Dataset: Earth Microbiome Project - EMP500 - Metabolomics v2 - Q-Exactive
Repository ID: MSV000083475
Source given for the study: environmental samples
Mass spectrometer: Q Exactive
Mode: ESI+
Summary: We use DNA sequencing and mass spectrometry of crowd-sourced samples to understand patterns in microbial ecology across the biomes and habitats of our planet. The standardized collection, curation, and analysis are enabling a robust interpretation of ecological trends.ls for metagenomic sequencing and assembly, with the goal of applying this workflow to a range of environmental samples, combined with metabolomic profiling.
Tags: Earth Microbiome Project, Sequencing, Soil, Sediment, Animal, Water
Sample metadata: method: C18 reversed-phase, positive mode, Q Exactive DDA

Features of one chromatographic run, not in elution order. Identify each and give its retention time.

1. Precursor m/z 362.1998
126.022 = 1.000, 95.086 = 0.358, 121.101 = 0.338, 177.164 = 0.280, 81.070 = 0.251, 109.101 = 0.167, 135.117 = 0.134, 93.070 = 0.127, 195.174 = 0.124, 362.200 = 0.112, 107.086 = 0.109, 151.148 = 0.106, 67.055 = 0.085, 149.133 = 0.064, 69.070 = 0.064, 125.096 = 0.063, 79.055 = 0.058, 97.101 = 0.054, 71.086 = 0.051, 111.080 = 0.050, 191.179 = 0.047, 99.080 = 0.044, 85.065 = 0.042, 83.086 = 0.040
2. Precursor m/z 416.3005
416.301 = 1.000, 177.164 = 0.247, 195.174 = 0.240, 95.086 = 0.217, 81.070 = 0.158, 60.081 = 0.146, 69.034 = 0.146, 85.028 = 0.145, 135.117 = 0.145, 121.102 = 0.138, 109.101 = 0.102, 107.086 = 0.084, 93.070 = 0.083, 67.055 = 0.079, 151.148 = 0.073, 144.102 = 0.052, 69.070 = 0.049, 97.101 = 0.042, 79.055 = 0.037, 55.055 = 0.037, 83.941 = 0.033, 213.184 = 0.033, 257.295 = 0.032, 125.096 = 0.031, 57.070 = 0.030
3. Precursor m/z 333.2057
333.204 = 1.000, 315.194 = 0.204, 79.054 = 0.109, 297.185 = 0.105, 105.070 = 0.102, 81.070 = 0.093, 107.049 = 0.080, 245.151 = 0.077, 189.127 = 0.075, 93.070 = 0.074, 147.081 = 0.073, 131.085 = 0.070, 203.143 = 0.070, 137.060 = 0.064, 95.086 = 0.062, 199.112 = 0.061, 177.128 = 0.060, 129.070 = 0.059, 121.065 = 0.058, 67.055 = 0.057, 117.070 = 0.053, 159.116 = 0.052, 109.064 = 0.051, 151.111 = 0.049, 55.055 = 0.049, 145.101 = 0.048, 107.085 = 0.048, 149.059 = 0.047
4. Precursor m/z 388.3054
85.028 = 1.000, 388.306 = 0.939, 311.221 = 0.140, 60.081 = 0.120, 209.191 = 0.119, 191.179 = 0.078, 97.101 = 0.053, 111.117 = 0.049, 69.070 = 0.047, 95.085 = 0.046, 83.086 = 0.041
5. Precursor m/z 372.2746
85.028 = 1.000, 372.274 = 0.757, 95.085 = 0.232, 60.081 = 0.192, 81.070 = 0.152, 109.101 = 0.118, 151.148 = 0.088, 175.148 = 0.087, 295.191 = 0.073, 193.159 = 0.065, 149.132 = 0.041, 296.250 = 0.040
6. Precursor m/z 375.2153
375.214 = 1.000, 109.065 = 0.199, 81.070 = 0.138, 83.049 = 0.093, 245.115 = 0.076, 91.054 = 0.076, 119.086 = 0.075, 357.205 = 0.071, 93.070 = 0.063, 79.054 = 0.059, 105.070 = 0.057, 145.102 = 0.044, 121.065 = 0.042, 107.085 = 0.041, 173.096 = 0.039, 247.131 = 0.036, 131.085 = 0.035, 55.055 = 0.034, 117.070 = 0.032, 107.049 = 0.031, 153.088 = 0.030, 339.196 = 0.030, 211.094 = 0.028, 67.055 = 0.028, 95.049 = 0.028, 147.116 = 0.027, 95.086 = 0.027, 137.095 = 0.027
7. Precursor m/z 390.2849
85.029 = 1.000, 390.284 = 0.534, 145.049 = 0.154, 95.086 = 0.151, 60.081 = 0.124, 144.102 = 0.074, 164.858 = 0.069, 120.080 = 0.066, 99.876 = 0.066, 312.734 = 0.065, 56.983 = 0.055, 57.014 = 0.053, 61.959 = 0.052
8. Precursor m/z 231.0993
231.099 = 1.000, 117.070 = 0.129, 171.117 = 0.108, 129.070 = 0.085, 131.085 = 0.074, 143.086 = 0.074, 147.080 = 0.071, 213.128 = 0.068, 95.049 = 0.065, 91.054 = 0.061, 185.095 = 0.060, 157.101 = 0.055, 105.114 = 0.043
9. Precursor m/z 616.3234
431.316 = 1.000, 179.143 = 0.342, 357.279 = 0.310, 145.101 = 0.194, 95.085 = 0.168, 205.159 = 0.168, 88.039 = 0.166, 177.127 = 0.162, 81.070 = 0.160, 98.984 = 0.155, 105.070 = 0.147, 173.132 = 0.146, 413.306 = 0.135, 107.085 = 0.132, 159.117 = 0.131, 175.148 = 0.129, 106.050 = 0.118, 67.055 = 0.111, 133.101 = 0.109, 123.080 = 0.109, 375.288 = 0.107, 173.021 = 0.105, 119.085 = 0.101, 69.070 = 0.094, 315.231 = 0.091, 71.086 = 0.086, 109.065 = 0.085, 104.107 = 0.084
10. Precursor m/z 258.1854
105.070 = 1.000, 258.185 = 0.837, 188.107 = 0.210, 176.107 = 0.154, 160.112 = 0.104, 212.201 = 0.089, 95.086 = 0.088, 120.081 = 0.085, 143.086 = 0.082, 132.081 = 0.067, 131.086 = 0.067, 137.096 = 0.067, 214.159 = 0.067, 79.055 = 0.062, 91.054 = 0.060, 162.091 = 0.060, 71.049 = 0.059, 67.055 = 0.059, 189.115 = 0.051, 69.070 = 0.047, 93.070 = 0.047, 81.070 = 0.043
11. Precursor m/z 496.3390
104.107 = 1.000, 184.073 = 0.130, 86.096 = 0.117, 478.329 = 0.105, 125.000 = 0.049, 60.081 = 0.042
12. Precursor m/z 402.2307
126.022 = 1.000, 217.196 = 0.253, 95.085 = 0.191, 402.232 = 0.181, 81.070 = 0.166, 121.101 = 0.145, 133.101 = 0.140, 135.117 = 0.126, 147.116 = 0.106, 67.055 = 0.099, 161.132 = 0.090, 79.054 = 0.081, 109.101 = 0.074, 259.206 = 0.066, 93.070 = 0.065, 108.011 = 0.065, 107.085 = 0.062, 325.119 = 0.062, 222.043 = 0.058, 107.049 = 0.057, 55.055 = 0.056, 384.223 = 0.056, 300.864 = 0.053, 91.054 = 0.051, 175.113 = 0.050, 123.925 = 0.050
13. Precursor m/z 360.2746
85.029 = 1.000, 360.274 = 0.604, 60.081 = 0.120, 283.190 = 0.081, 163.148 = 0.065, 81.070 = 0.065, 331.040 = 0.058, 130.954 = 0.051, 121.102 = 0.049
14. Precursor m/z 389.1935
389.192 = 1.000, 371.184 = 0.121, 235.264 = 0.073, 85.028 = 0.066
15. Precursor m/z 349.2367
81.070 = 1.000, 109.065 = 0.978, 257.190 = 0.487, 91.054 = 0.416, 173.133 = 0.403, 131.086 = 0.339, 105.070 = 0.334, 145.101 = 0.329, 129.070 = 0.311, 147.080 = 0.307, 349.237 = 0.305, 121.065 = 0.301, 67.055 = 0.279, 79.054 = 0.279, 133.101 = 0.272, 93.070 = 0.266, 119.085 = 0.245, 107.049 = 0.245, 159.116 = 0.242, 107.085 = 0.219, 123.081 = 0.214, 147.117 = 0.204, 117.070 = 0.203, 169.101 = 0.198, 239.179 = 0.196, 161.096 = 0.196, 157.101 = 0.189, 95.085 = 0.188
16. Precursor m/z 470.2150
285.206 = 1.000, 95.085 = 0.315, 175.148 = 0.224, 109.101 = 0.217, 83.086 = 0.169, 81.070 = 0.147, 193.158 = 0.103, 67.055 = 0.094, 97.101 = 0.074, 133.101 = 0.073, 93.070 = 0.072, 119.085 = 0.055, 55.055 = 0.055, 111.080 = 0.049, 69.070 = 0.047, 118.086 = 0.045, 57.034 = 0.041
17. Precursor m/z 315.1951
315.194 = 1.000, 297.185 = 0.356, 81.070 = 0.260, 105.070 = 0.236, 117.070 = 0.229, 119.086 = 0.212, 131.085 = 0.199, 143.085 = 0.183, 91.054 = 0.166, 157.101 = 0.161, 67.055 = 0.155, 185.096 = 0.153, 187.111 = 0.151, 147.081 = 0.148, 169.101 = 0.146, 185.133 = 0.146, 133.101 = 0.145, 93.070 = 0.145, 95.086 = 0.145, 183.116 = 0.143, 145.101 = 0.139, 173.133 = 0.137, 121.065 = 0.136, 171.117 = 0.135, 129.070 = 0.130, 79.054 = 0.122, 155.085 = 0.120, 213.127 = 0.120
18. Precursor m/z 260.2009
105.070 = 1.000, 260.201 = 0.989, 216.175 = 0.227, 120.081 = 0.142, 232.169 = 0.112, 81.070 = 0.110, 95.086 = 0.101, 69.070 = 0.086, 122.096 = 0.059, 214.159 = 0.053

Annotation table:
1 (362.1998): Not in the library, but it fragments like FA 13:1 amide of taurine offset by +42.0106 = +C2H2O. Ion C17H32NO5S+, neutral C17H31NO5S. Treat the relationship as a lead only. Eluted at 3.8 min.
Assigned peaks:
362.200 = C17H32NO5S+ precursor
177.164 = C13H21+
135.117 = C10H15+
126.022 = C2H8NO3S+
125.096 = C8H13O+
121.101 = C9H13+
111.080 = C7H11O+
109.101 = C8H13+
107.086 = C8H11+
99.080 = C6H11O+
97.101 = C7H13+
95.086 = C7H11+
93.070 = C7H9+
85.065 = C5H9O+
83.086 = C6H11+
81.070 = C6H9+
79.055 = C6H7+
71.086 = C5H11+
69.070 = C5H9+
67.055 = C5H7+
2 (416.3005): [M+H]+ of CAR 15:1;O2, C22H41NO6 (rule-based lipid annotation). The places of the oxygens and of any double bond are not determined. Eluted at 4.0 min.
Assigned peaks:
416.301 = C22H42NO6+ precursor
213.184 = C13H25O2+
195.174 = C13H23O+
177.164 = C13H21+
151.148 = C11H19+
144.102 = C7H14NO2+
135.117 = C10H15+
125.096 = C8H13O+
121.102 = C9H13+
109.101 = C8H13+
107.086 = C8H11+
97.101 = C7H13+
95.086 = C7H11+
93.070 = C7H9+
85.028 = C4H5O2+
81.070 = C6H9+
79.055 = C6H7+
69.070 = C5H9+
69.034 = C4H5O+
67.055 = C5H7+
60.081 = C3H10N+
57.070 = C4H9+
55.055 = C4H7+
3 (333.2057): Level 3: related to the [M+H-H2O]+ ion of Prostaglandin A1, CCCCCC(O)C=CC1C=CC(=O)C1CCCCCCC(=O)O, with +O -H2 (+13.9793 Da). Ion formula C20H29O4+. The link is tentative. Eluted at 4.4 min.
Assigned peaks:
333.204 = C20H29O4+ precursor
315.194 = C20H27O3+ (H2O lost)
297.185 = C20H25O2+ (2 H2O lost)
203.143 = C14H19O+
199.112 = C14H15O+
189.127 = C13H17O+
159.116 = C12H15+
149.059 = C9H9O2+
147.081 = C10H11O+
145.101 = C11H13+
137.060 = C8H9O2+
131.085 = C10H11+
129.070 = C10H9+
121.065 = C8H9O+
117.070 = C9H9+
109.064 = C7H9O+
107.085 = C8H11+
107.049 = C7H7O+
105.070 = C8H9+
95.086 = C7H11+
93.070 = C7H9+
81.070 = C6H9+
79.054 = C6H7+
67.055 = C5H7+
55.055 = C4H7+
4 (388.3054): Lipid: CAR 14:0;O (C21H41NO5, [M+H]+). Only the carbons, unsaturation and extra oxygens of the chain are known. Eluted at 4.3 min.
Assigned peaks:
388.306 = C21H42NO5+ precursor
311.221 = C18H31O4+ (C3H11NO lost)
209.191 = C14H25O+
191.179 = C14H23+
111.117 = C8H15+
97.101 = C7H13+
95.085 = C7H11+
85.028 = C4H5O2+
83.086 = C6H11+
69.070 = C5H9+
60.081 = C3H10N+
5 (372.2746): Level 3: CAR 13:1;O | C20H37NO5 | [M+H]+. The places of the oxygens and of any double bond are not determined. Eluted at 3.9 min.
Assigned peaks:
372.274 = C20H38NO5+ precursor
295.191 = C17H27O4+ (C3H11NO lost)
193.159 = C13H21O+
175.148 = C13H19+
151.148 = C11H19+
149.132 = C11H17+
109.101 = C8H13+
95.085 = C7H11+
85.028 = C4H5O2+
81.070 = C6H9+
60.081 = C3H10N+
6 (375.2153): Level 3: related to the [M+H]+ ion of Trestolone, CC1CC2=CC(=O)CCC2C2CCC3(C)C(O)CCC3C12, with +C3H2O3 (+86.0004 Da). Ion C22H31O5+, neutral C22H30O5. Treat the relationship as a lead only. Eluted at 5.1 min.
Assigned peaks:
375.214 = C22H31O5+ precursor
357.205 = C22H29O4+ (H2O lost)
339.196 = C22H27O3+ (2 H2O lost)
147.116 = C11H15+
145.102 = C11H13+
131.085 = C10H11+
121.065 = C8H9O+
119.086 = C9H11+
117.070 = C9H9+
109.065 = C7H9O+
107.085 = C8H11+
107.049 = C7H7O+
105.070 = C8H9+
95.086 = C7H11+
93.070 = C7H9+
91.054 = C7H7+
83.049 = C5H7O+
81.070 = C6H9+
79.054 = C6H7+
67.055 = C5H7+
55.055 = C4H7+
7 (390.2849): Lipid: CAR 13:0;O2 (C20H39NO6, [M+H]+). Eluted at 3.4 min.
Assigned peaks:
390.284 = C20H40NO6+ precursor
145.049 = C6H9O4+
144.102 = C7H14NO2+
120.080 = C8H10N+
95.086 = C7H11+
85.029 = C4H5O2+
60.081 = C3H10N+
8 (231.0993): The ion is C12H16NaO3+. Another ion of the same compound would help confirm this. Eluted at 4.0 min.
Assigned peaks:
231.099 = C12H16NaO3+ precursor
157.101 = C12H13+ (H3NaO3 lost)
147.080 = C10H11O+ (C2H5NaO2 lost)
143.086 = C11H11+ (CH5NaO3 lost)
131.085 = C10H11+
129.070 = C10H9+
117.070 = C9H9+
95.049 = C6H7O+
91.054 = C7H7+
9 (616.3234): PS 24:4, C30H50NO10P, [M+H]+; phosphatidylserine by its class-specific fragments. Eluted at 5.1 min.
Assigned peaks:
431.316 = C27H43O4+
413.306 = C27H41O3+
375.288 = C24H39O3+
357.279 = C24H37O2+
315.231 = C21H31O2+
205.159 = C14H21O+
179.143 = C12H19O+
177.127 = C12H17O+
175.148 = C13H19+
173.132 = C13H17+
173.021 = C3H10O6P+
159.117 = C12H15+
145.101 = C11H13+
133.101 = C10H13+
123.080 = C8H11O+
119.085 = C9H11+
109.065 = C7H9O+
107.085 = C8H11+
106.050 = C3H8NO3+
105.070 = C8H9+
98.984 = H4O4P+
95.085 = C7H11+
88.039 = C3H6NO2+
81.070 = C6H9+
71.086 = C5H11+
69.070 = C5H9+
67.055 = C5H7+
10 (258.1854): The ion is C17H24NO+. Eluted at 3.8 min.
Assigned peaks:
258.185 = C17H24NO+ precursor
214.159 = C15H20N+ (C2H4O lost)
188.107 = C12H14NO+ (C5H10 lost)
176.107 = C11H14NO+ (C6H10 lost)
162.091 = C10H12NO+ (C7H12 lost)
160.112 = C11H14N+ (C6H10O lost)
143.086 = C11H11+
137.096 = C9H13O+
132.081 = C9H10N+
131.086 = C10H11+
120.081 = C8H10N+
105.070 = C8H9+
95.086 = C7H11+
93.070 = C7H9+
91.054 = C7H7+
81.070 = C6H9+
79.055 = C6H7+
71.049 = C4H7O+
69.070 = C5H9+
67.055 = C5H7+
11 (496.3390): The ion is C24H51NO7P+. Likely class: Glycerophospholipids. Eluted at 5.0 min.
Assigned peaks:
478.329 = C24H49NO6P+ (H2O lost)
184.073 = C5H15NO4P+
125.000 = C2H6O4P+
104.107 = C5H14NO+
86.096 = C5H12N+
60.081 = C3H10N+
12 (402.2307): C20H36NO5S+; most likely C20H35NO5S as [M+H]+. No structure assigned. Likely class: Fatty Acyls. Confidence 0.81. Eluted at 4.5 min.
Assigned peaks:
402.232 = C20H36NO5S+ precursor
259.206 = C18H27O+
222.043 = C7H12NO5S+
217.196 = C16H25+
161.132 = C12H17+
147.116 = C11H15+
135.117 = C10H15+
133.101 = C10H13+
126.022 = C2H8NO3S+
121.101 = C9H13+
109.101 = C8H13+
108.011 = C2H6NO2S+
107.085 = C8H11+
107.049 = C7H7O+
95.085 = C7H11+
93.070 = C7H9+
91.054 = C7H7+
81.070 = C6H9+
79.054 = C6H7+
67.055 = C5H7+
55.055 = C4H7+
13 (360.2746): Fragments are those of a acylcarnitine. Mass fits CAR 12:0;O, C19H37NO5, as [M+H]+. Eluted at 3.9 min.
Assigned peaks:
360.274 = C19H38NO5+ precursor
283.190 = C16H27O4+ (C3H11NO lost)
163.148 = C12H19+
121.102 = C9H13+
85.029 = C4H5O2+
81.070 = C6H9+
60.081 = C3H10N+
14 (389.1935): The ion is C20H30NaO6+. Eluted at 4.1 min.
Assigned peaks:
389.192 = C20H30NaO6+ precursor
371.184 = C20H28NaO5+ (H2O lost)
85.028 = C4H5O2+
15 (349.2367): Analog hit: Hydrocortisone | CC12CCC(=O)C=C1CCC1C2C(O)CC2(C)C1CCC2(O)C(=O)CO | [M+H]+ | delta -13.9793 | +H2 -O. That gives C21H32O4 ([M+H]+). Treat the relationship as a lead only. Eluted at 4.5 min.
Assigned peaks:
349.237 = C21H33O4+ precursor
239.179 = C18H23+
173.133 = C13H17+
169.101 = C13H13+
161.096 = C11H13O+
159.116 = C12H15+
157.101 = C12H13+
147.117 = C11H15+
147.080 = C10H11O+
145.101 = C11H13+
133.101 = C10H13+
131.086 = C10H11+
129.070 = C10H9+
123.081 = C8H11O+
121.065 = C8H9O+
119.085 = C9H11+
117.070 = C9H9+
109.065 = C7H9O+
107.085 = C8H11+
107.049 = C7H7O+
105.070 = C8H9+
95.085 = C7H11+
93.070 = C7H9+
91.054 = C7H7+
81.070 = C6H9+
79.054 = C6H7+
67.055 = C5H7+
16 (470.2150): The ion is C19H37NO10P+. Likely class: Glycerophospholipids. Confidence 0.92. Eluted at 4.0 min.
Assigned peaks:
285.206 = C16H29O4+
193.158 = C13H21O+
175.148 = C13H19+
133.101 = C10H13+
119.085 = C9H11+
118.086 = C5H12NO2+
111.080 = C7H11O+
109.101 = C8H13+
97.101 = C7H13+
95.085 = C7H11+
93.070 = C7H9+
83.086 = C6H11+
81.070 = C6H9+
69.070 = C5H9+
67.055 = C5H7+
57.034 = C3H5O+
55.055 = C4H7+
17 (315.1951): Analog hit: FA 20:5;O | [M+H-H2O]+ | delta +13.9793 | +O -H2. That gives C20H27O3+. The formula is firmer than the structure. Eluted at 4.6 min.
Assigned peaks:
315.194 = C20H27O3+ precursor
297.185 = C20H25O2+ (H2O lost)
213.127 = C15H17O+
187.111 = C13H15O+
185.133 = C14H17+
185.096 = C13H13O+
183.116 = C14H15+
173.133 = C13H17+
171.117 = C13H15+
169.101 = C13H13+
157.101 = C12H13+
155.085 = C12H11+
147.081 = C10H11O+
145.101 = C11H13+
143.085 = C11H11+
133.101 = C10H13+
131.085 = C10H11+
129.070 = C10H9+
121.065 = C8H9O+
119.086 = C9H11+
117.070 = C9H9+
105.070 = C8H9+
95.086 = C7H11+
93.070 = C7H9+
91.054 = C7H7+
81.070 = C6H9+
79.054 = C6H7+
67.055 = C5H7+
18 (260.2009): The ion is C17H26NO+. Eluted at 4.1 min.
Assigned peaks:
260.201 = C17H26NO+ precursor
232.169 = C15H22NO+ (C2H4 lost)
216.175 = C15H22N+ (C2H4O lost)
214.159 = C15H20N+ (C2H6O lost)
122.096 = C8H12N+
120.081 = C8H10N+
105.070 = C8H9+
95.086 = C7H11+
81.070 = C6H9+
69.070 = C5H9+
